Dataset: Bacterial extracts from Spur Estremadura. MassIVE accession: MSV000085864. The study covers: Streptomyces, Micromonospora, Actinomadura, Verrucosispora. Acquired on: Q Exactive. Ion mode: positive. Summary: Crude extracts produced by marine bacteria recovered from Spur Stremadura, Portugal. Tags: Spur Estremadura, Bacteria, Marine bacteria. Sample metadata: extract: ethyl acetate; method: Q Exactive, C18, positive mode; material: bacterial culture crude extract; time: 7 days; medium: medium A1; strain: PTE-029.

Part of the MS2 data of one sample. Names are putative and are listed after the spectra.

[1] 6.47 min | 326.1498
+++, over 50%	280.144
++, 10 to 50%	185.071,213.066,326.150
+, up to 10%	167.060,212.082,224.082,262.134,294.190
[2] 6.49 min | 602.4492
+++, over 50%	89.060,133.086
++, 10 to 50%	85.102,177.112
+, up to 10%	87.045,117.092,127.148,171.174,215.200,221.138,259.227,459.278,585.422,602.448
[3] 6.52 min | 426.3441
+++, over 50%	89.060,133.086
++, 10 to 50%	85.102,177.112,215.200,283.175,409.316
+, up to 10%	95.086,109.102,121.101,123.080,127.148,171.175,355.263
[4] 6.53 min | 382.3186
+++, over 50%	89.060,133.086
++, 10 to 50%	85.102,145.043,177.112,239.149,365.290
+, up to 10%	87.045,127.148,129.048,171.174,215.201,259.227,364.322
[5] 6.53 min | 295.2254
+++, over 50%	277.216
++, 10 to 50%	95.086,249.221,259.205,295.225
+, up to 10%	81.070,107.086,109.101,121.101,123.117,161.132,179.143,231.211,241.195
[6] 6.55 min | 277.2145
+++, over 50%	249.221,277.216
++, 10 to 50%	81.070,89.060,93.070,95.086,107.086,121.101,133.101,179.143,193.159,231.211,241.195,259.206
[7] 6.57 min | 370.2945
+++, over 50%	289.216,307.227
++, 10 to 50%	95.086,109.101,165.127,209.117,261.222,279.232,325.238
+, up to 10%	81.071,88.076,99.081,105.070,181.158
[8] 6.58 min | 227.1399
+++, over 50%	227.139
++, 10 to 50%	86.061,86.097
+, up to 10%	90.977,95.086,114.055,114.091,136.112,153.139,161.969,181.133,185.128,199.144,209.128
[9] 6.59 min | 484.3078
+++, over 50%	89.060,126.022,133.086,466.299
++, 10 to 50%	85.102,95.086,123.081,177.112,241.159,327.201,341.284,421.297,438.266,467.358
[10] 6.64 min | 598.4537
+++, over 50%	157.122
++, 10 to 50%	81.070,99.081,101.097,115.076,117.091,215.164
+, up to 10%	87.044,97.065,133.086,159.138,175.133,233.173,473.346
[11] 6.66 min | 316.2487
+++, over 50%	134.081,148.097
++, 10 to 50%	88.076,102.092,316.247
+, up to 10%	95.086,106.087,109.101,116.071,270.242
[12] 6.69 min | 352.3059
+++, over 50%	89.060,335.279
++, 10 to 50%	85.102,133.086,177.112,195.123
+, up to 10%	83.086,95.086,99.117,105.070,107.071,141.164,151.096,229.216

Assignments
1 (326.1498): C18H20N3O3+; most likely C18H19N3O3 as [M+H]+. No structure assigned. Estimated probability 1.00.
Annotated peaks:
  326.150 C18H20N3O3+ precursor
  280.144 C17H18N3O+ (loss of CH2O2)
  213.066 C12H9N2O2+
  212.082 C12H10N3O+
  185.071 C11H9N2O+
Ranked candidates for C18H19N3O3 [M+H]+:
  CCC(C)C(NC(=O)c1cc2c(cn1)[nH]c1ccccc12)C(=O)O (0.05)
  CC(C)CC(NC(=O)c1nccc2c1[nH]c1ccccc12)C(=O)O (in silico) (0.04)
  CC(C)CC(NC(=O)c1cc2c(cn1)[nH]c1ccccc12)C(=O)O (0.03)
  not listed (0.88)
2 (602.4492): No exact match. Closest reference: Polidocanol, CCCCCCCCCCCCOCCOCCOCCOCCOCCOCCOCCOCCOCCO ([M+NH4]+ 600.4681), shifted by +1.9793 (+O -CH2). That gives C29H60O11 ([M+NH4]+). Treat the relationship as a lead only.
Annotated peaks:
  602.448 C29H64NO11+ precursor
  585.422 C29H61O11+ (loss of NH3)
  259.227 C15H31O3+
  221.138 C10H21O5+
  215.200 C13H27O2+
  177.112 C8H17O4+
  171.174 C11H23O+
  133.086 C6H13O3+
  127.148 C9H19+
  117.092 C6H13O2+
  89.060 C4H9O2+
  87.045 C4H7O2+
  85.102 C6H13+
3 (426.3441): C21H48NO7+; most likely C21H44O7 as [M+NH4]+. No structure assigned.
Annotated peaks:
  409.316 C21H45O7+ (loss of NH3)
  283.175 C12H27O7+
  215.200 C13H27O2+
  177.112 C8H17O4+
  171.175 C11H23O+
  133.086 C6H13O3+
  123.080 C8H11O+
  121.101 C9H13+
  109.102 C8H13+
  89.060 C4H9O2+
  85.102 C6H13+
Ranked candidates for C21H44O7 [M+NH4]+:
  CCCCCCCCCOCCOCCOCCOCCOCCOCCO (0.49)
  not listed (0.51)
4 (382.3186): C19H44NO6+; most likely C19H40O6 as [M+NH4]+. No structure assigned.
Annotated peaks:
  365.290 C19H41O6+ (loss of NH3)
  239.149 C10H23O6+
  177.112 C8H17O4+
  171.174 C11H23O+
  133.086 C6H13O3+
  127.148 C9H19+
  89.060 C4H9O2+
  87.045 C4H7O2+
  85.102 C6H13+
Ranked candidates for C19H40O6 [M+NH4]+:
  3,6,9,12,15-Pentaoxatetracosan-1-ol, CCCCCCCCCOCCOCCOCCOCCOCCO (0.30)
  CC(C)CCCCCCOCCOCCOCCOCCOCCO (0.05)
  CCCCCC(C)CCOCCOCCOCCOCCOCCO (0.03)
  not listed (0.62)
5 (295.2254): C18H31O3+; most likely C18H30O3 as [M+H]+. No structure assigned. Estimated probability 0.88.
Annotated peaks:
  295.225 C18H31O3+ precursor
  277.216 C18H29O2+ (loss of H2O)
  259.205 C18H27O+ (loss of 2 H2O)
  249.221 C17H29O+ (loss of CH2O2)
  241.195 C18H25+ (loss of 3 H2O)
  231.211 C17H27+ (loss of CH2O2 + H2O)
  179.143 C12H19O+
  161.132 C12H17+
  123.117 C9H15+
  121.101 C9H13+
  109.101 C8H13+
  107.086 C8H11+
  95.086 C7H11+
  81.070 C6H9+
Ranked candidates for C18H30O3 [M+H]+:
  13-(3-oxocyclopenten-1-yl)tridecanoic acid, O=C(O)CCCCCCCCCCCCC1=CC(=O)CC1 (0.08)
  CCCCCC1=C(CCCCCCCC(=O)O)CCC1=O (in silico) (0.04)
  8-((1R,5S)-2-oxo-5-pentylcyclopent-3-en-1-yl)octanoic acid, CCCCCC1C=CC(=O)C1CCCCCCCC(=O)O (0.04)
  not listed (0.84)
6 (277.2145): The ion is C18H29O2+. Estimated probability 1.00. Possibly an in-source product of 5.
Annotated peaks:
  277.216 C18H29O2+ precursor
  259.206 C18H27O+ (loss of H2O)
  249.221 C17H29O+ (loss of CO)
  241.195 C18H25+ (loss of 2 H2O)
  231.211 C17H27+ (loss of CH2O2)
  193.159 C13H21O+ (loss of C5H8O)
  179.143 C12H19O+ (loss of C6H10O)
  133.101 C10H13+
  121.101 C9H13+
  107.086 C8H11+
  95.086 C7H11+
  93.070 C7H9+
  81.070 C6H9+
7 (370.2945): The ion is C21H40NO4+.
Annotated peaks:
  325.238 C19H33O4+ (loss of C2H7N)
  307.227 C19H31O3+ (loss of C2H9NO)
  289.216 C19H29O2+ (loss of C2H11NO2)
  279.232 C18H31O2+ (loss of C3H9NO2)
  261.222 C18H29O+
  181.158 C12H21O+
  165.127 C11H17O+
  109.101 C8H13+
  105.070 C8H9+
  99.081 C6H11O+
  95.086 C7H11+
  81.071 C6H9+
8 (227.1399): C11H18N2O3, [M+H]+: cyclo(L-Leu-L-4-Hyp) or an isomer (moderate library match). CC(C)CC1NC(=O)C2CC(O)CN2C1=O.
Annotated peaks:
  227.139 C11H19N2O3+ precursor
  199.144 C10H19N2O2+ (loss of CO)
  181.133 C10H17N2O+ (loss of CH2O2)
  153.139 C9H17N2+ (loss of C2H2O3)
  136.112 C9H14N+ (loss of C2H5NO3)
  114.091 C6H12NO+
  114.055 C5H8NO2+
  86.097 C5H12N+
  86.061 C4H8NO+
9 (484.3078): [M+H]+ of C26H45NO5S: Taurolithocholic acid, CC(CCC(=O)NCCS(=O)(=O)O)C1CCC2C3CCC4CC(O)CCC4(C)C3CCC12C, or an isomer much like it.
Annotated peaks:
  466.299 C26H44NO4S+ (loss of H2O)
  438.266 C24H40NO4S+ (loss of C2H6O)
  341.284 C24H37O+
  241.159 C17H21O+
  126.022 C2H8NO3S+
  123.081 C8H11O+
  95.086 C7H11+
  85.102 C6H13+
Ranked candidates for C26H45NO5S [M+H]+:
  Taurolithocholic acid, CC(CCC(=O)NCCS(=O)(=O)O)C1CCC2C3CCC4CC(O)CCC4(C)C3CCC12C (0.46)
  CC(CCC(=O)NCCS(=O)(=O)O)C1CCC2C3CCC4CC(O)CCC4(C)C3CC(C)C12 (0.05)
  CC(CCC(=O)NCCS(=O)(=O)O)C1CCC2C3C(O)CC4CCCCC4(C)C3CCC12C (0.04)
  CCOS(=O)(=O)NC(=O)CCC(C)C1CCC2C3CCC4CC(O)CCC4(C)C3CCC12C (0.03)
  CC1CCC2(C)C(C1)CC(O)C1C3CCC(C(C)CCC(=O)NCCS(=O)(=O)O)C3CCC12 (0.03)
  not listed (0.39)
10 (598.4537): C30H64NO10+; most likely C30H60O10 as [M+NH4]+. No structure assigned. Likely class: Organooxygen compounds.
Annotated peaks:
  215.164 C12H23O3+
  175.133 C9H19O3+
  157.122 C9H17O2+
  117.091 C6H13O2+
  115.076 C6H11O2+
  101.097 C6H13O+
  99.081 C6H11O+
  97.065 C6H9O+
  81.070 C6H9+
Ranked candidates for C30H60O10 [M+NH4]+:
  C=CCOCC(C)OCC(C)OCC(C)OCC(C)OCC(C)OCC(C)OCC(C)OCC(C)OCC(C)O (in silico) (0.16)
  C=CCOC(C)COC(C)COC(C)COC(C)COC(C)COC(C)COC(C)COC(C)COC(C)CO (in silico) (0.04)
  1,5,9,13,17,21,25,29,33,37-decaoxacyclotetracontane, C1COCCCOCCCOCCCOCCCOCCCOCCCOCCCOCCCOCCCOC1 (0.03)
  not listed (0.77)
11 (316.2487): The ion is C17H34NO4+.
Annotated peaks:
  316.247 C17H34NO4+ precursor
  270.242 C16H32NO2+ (loss of CH2O2)
  148.097 C6H14NO3+
  134.081 C5H12NO3+
  116.071 C5H10NO2+
  102.092 C5H12NO+
  88.076 C4H10NO+
12 (352.3059): C18H42NO5+; most likely C18H38O5 as [M+NH4]+. No structure assigned.
Annotated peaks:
  335.279 C18H39O5+ (loss of NH3)
  195.123 C8H19O5+
  151.096 C6H15O4+
  107.071 C4H11O3+
  85.102 C6H13+
Ranked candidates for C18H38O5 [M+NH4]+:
  2-[2-[2-(2-decoxyethoxy)ethoxy]ethoxy]ethanol, CCCCCCCCCCOCCOCCOCCOCCO (0.37)
  2-[2-[2-[2-(8-methylnonoxy)ethoxy]ethoxy]ethoxy]ethanol, CC(C)CCCCCCCOCCOCCOCCOCCO (0.05)
  not listed (0.58)
